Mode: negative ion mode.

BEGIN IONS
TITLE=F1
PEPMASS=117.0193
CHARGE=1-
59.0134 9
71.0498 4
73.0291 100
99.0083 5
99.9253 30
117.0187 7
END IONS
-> C4H5O4-; most likely C4H6O4 as [M-H]-. No structure assigned. RT 510 s. Collision energy 35.
Assigned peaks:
  59.0134 C2H3O2- (loss of C2H2O2)
  73.0291 C3H5O2- (loss of CO2)
  99.0083 C4H3O3- (loss of H2O)
  117.0187 precursor
Ranked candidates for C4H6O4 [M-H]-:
  Succinic acid, O=C(O)CCC(=O)O, p=0.37
  none of these, p=0.63

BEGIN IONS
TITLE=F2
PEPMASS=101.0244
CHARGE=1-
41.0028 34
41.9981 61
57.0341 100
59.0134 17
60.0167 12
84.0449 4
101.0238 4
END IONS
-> Ion formula C4H5O3-; adduct and structure open. RT 510 s. Collision energy 35.
Assigned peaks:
  41.0028 C2HO- (loss of C2H4O2)
  57.0341 C3H5O- (loss of CO2)
  59.0134 C2H3O2- (loss of C2H2O)
  101.0238 precursor

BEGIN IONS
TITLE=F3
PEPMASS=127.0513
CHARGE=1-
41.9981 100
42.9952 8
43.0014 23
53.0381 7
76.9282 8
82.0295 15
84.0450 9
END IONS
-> Ion formula C5H7N2O2-; adduct and structure open. RT 510 s. Collision energy 35.
Assigned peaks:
  41.9981 CNO- (loss of C4H7NO)
  82.0295 C4H4NO- (loss of CH3NO)
  84.0450 C4H6NO- (loss of HNCO)

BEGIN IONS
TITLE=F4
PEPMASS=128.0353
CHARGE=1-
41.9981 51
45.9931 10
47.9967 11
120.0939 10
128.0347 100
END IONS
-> Ion formula C5H6NO3-; adduct and structure open. RT 513 s. Collision energy 35.
Assigned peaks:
  41.9981 CNO- (loss of C4H6O2)
  128.0347 precursor

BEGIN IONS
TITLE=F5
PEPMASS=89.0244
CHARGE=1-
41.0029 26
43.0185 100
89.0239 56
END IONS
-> Ion formula C3H5O3-; adduct and structure open. RT 513 s. Collision energy 35.
Assigned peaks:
  41.0029 C2HO- (loss of CH4O2)
  43.0185 C2H3O- (loss of CH2O2)
  89.0239 precursor

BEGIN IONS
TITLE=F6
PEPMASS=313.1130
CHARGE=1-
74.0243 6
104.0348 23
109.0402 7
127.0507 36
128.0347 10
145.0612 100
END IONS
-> Ion formula C10H18N4NaO6-; adduct and structure open. This ion alone may not settle the call. RT 513 s. Collision energy 35.
Assigned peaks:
  74.0243 C2H4NO2-
  104.0348 C3H6NO3-
  109.0402 C5H5N2O-
  127.0507 C5H7N2O2-
  128.0347 C5H6NO3-
  145.0612 C5H9N2O3-

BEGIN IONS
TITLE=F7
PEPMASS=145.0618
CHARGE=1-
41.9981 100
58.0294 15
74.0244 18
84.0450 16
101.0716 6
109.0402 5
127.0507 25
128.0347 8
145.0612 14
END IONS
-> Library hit: Glutamine; C5H10N2O3; [M-H]-; N=C(O)CCC(N)C(=O)O. Co-elutes with F6, which gives this ion as a fragment: possibly formed in the source. RT 514 s. Collision energy 35.
Assigned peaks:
  41.9981 CNO-
  58.0294 C2H4NO- (loss of C3H5NO2)
  74.0244 C2H4NO2- glycinate
  84.0450 C4H6NO- (loss of CH3NO2)
  101.0716 C4H9N2O- (loss of CO2)
  109.0402 C5H5N2O- (loss of 2 H2O)
  127.0507 C5H7N2O2- (loss of H2O)
  128.0347 C5H6NO3- (loss of NH3)
  145.0612 precursor

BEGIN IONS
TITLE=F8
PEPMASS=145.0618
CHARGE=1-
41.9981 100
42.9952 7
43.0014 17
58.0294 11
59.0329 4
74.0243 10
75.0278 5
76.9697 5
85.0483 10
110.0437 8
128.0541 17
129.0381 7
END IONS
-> C5H9N2O3-; most likely C5H10N2O3 as [M-H]-. No structure assigned. Class: Carboxylic acids and derivatives. RT 515 s. Collision energy 35.
Assigned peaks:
  41.9981 CNO-
  58.0294 C2H4NO- (loss of C3H5NO2)
  74.0243 C2H4NO2- (loss of C3H5NO)
Ranked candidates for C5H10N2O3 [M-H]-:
  Glutamine, NC(=O)CCC(N)C(=O)O, p=0.28
  CC(=O)NCC(N)C(=O)O, p=0.04
  none of these, p=0.68

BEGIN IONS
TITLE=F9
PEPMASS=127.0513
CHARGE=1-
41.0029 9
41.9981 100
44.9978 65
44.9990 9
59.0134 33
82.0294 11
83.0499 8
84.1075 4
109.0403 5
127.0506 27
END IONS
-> Ion formula C5H7N2O2-; adduct and structure open. RT 515 s. Collision energy 35.
Assigned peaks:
  41.0029 C2HO- (loss of C3H6N2O)
  41.9981 CNO- (loss of C4H7NO)
  44.9978 CHO2- (loss of C4H6N2)
  59.0134 C2H3O2- (loss of C3H4N2)
  82.0294 C4H4NO- (loss of CH3NO)
  109.0403 C5H5N2O- (loss of H2O)
  127.0506 precursor

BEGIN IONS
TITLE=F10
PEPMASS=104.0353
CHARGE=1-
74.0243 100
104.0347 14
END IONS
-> C3H6NO3-; most likely C3H7NO3 as [M-H]-. No structure assigned. RT 516 s. Collision energy 35.
Assigned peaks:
  74.0243 C2H4NO2- (loss of CH2O)
  104.0347 precursor
Ranked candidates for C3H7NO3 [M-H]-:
  SERINE, NC(CO)C(=O)O, p=0.43
  2,3-dihydroxypropanamide, NC(=O)C(O)CO, p=0.04
  none of these, p=0.53

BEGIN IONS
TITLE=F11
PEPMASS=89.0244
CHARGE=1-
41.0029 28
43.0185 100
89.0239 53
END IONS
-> Ion formula C3H5O3-; adduct and structure open. RT 517 s. Collision energy 35.
Assigned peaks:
  41.0029 C2HO- (loss of CH4O2)
  43.0185 C2H3O- (loss of CH2O2)
  89.0239 precursor

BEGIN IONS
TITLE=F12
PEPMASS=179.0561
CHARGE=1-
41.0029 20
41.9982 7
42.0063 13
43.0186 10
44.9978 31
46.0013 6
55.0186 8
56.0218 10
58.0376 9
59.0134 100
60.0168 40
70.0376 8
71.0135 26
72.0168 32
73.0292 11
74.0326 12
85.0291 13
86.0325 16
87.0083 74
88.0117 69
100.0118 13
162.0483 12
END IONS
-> C6H11O6-; most likely C6H12O6 as [M-H]-. No structure assigned. RT 518 s. Collision energy 35.
Assigned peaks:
  41.0029 C2HO-
  43.0186 C2H3O-
  44.9978 CHO2-
  55.0186 C3H3O-
  59.0134 C2H3O2-
  71.0135 C3H3O2-
  73.0292 C3H5O2-
  85.0291 C4H5O2- (loss of C2H6O4)
  87.0083 C3H3O3- (loss of C3H8O3)

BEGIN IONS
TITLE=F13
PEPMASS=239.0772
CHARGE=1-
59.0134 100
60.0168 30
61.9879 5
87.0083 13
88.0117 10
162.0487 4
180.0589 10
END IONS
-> Ion formula C8H15O8-; adduct and structure open. RT 518 s. Collision energy 35.
Assigned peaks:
  59.0134 C2H3O2-
  87.0083 C3H3O3-

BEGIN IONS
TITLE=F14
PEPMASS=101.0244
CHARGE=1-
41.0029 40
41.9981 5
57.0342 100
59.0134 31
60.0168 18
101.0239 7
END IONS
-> Ion formula C4H5O3-; adduct and structure open. RT 519 s. Collision energy 35.
Assigned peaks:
  41.0029 C2HO- (loss of C2H4O2)
  57.0342 C3H5O- (loss of CO2)
  59.0134 C2H3O2- (loss of C2H2O)
  101.0239 precursor

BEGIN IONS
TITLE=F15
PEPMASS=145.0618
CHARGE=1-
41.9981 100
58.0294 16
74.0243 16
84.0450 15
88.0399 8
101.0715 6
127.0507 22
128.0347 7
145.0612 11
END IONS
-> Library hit: Glutamine; C5H10N2O3; [M-H]-; N=C(O)CCC(N)C(=O)O. RT 519 s. Collision energy 35.
Assigned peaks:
  41.9981 CNO-
  58.0294 C2H4NO- (loss of C3H5NO2)
  74.0243 C2H4NO2- glycinate
  84.0450 C4H6NO- (loss of CH3NO2)
  101.0715 C4H9N2O- (loss of CO2)
  127.0507 C5H7N2O2- (loss of H2O)
  128.0347 C5H6NO3- (loss of NH3)
  145.0612 precursor

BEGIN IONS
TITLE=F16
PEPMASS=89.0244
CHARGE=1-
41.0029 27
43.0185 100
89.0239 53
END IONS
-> Ion formula C3H5O3-; adduct and structure open. RT 522 s. Collision energy 35.
Assigned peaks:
  41.0029 C2HO- (loss of CH4O2)
  43.0185 C2H3O- (loss of CH2O2)
  89.0239 precursor

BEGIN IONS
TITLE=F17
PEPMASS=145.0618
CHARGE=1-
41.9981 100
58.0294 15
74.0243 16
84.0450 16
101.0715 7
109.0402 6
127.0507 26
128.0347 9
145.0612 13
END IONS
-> Level 2: Glutamine | C5H10N2O3 | [M-H]- | N=C(O)CCC(N)C(=O)O. RT 523 s. Collision energy 35.
Assigned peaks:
  41.9981 CNO-
  58.0294 C2H4NO- (loss of C3H5NO2)
  74.0243 C2H4NO2- glycinate
  84.0450 C4H6NO- (loss of CH3NO2)
  101.0715 C4H9N2O- (loss of CO2)
  109.0402 C5H5N2O- (loss of 2 H2O)
  127.0507 C5H7N2O2- (loss of H2O)
  128.0347 C5H6NO3- (loss of NH3)
  145.0612 precursor

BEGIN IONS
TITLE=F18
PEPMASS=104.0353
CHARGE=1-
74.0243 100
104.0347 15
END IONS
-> Ion formula C3H6NO3-; adduct and structure open. RT 523 s. Collision energy 35.
Assigned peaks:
  74.0243 C2H4NO2- (loss of CH2O)
  104.0347 precursor

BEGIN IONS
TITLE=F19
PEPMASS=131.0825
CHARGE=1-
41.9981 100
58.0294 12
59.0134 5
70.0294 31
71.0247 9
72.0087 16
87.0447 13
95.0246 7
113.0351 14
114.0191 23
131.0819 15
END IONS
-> Ion formula C5H11N2O2-; adduct and structure open. May be an in-source fragment. RT 524 s. Collision energy 35.
Assigned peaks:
  41.9981 CNO- (loss of C4H11NO)
  58.0294 C2H4NO- (loss of C3H7NO)
  59.0134 C2H3O2- (loss of C3H8N2)
  70.0294 C3H4NO- (loss of C2H7NO)
  71.0247 C2H3N2O- (loss of C3H8O)
  72.0087 C2H2NO2- (loss of C3H9N)
  87.0447 C4H7O2- (loss of CH4N2)
  131.0819 precursor

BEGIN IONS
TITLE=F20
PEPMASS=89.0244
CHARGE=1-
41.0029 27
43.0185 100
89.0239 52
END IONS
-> Ion formula C3H5O3-; adduct and structure open. RT 526 s. Collision energy 35.
Assigned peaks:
  41.0029 C2HO- (loss of CH4O2)
  43.0185 C2H3O- (loss of CH2O2)
  89.0239 precursor

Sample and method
Sample origin: Homo sapiens
Instrument: Thermo Orbitrap Fusion Lumos Tribrid
Study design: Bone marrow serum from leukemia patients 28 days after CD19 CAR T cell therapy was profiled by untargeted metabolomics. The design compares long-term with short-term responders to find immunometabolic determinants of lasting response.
Method: HILIC negative
Treatment: CD19 CAR T cell therapy
Clinical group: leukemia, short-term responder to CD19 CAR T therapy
Material: bone marrow serum
Time: day 28 after CAR T infusion
Data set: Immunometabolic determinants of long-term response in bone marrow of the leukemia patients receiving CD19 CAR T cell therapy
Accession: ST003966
